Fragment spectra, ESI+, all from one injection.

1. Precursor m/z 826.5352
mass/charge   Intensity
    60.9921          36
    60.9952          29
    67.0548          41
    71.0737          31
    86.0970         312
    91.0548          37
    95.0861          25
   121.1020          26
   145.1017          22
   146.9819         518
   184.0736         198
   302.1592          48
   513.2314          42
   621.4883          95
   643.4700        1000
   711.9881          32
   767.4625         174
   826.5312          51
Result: Assigned ions: 767.4625 C43H69NaO8P+, 146.9819 C2H5NaO4P+, 86.0970 C5H12N+, 67.0548 C5H7+. C46H78NNaO8P+; most likely C46H78NO8P as [M+Na]+. No structure assigned. Likely class: Glycerophospholipids. (p = 0.95). Elutes at 522 s.

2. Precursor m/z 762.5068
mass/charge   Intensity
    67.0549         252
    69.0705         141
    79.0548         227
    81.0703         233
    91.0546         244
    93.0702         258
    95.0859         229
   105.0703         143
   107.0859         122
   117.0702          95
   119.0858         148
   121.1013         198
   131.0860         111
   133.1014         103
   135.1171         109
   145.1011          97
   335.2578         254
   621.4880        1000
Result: Assigned ions: 95.0859 C7H11+, 93.0702 C7H9+, 91.0546 C7H7+, 81.0703 C6H9+, 79.0548 C6H7+, 67.0549 C5H7+. Level 3: PE 38:7 | C43H72NO8P | [M+H]+. Elutes at 525 s.

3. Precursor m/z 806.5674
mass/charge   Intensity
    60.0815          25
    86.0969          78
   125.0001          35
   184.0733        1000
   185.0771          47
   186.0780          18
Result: Assigned ions: 184.0733 C5H15NO4P+, 86.0969 C5H12N+. [M+H]+ of PC 38:6, C46H80NO8P (rule-based lipid annotation). Elutes at 531 s.

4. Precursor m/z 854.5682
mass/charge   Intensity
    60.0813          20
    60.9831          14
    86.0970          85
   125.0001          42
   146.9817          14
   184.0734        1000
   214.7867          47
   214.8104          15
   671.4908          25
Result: Main product ions: 184.0734 C5H15NO4P+, 125.0001 C2H6O4P+, 86.0970 C5H12N+. [M+H]+ of PC 42:10, C50H80NO8P (rule-based lipid annotation). Elutes at 521 s.

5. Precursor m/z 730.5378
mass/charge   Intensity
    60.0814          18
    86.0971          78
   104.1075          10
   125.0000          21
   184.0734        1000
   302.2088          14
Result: Peaks explained: 184.0734 C5H15NO4P+, 86.0971 C5H12N+. PC 32:2, C40H76NO8P, [M+H]+; phosphatidylcholine by its class-specific fragments. Elutes at 529 s.

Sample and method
Sample origin: Mus musculus
MS platform: Thermo Q Exactive HF-X Orbitrap
Method: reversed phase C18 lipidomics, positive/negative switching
Strain: C57BL/6J
Genotype: wild type
Extract: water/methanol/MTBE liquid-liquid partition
Material: liver
Sample: chromatography: Reversed phase; Acquity BEH C18 (100 x 2.1mm, 1.7um)
Data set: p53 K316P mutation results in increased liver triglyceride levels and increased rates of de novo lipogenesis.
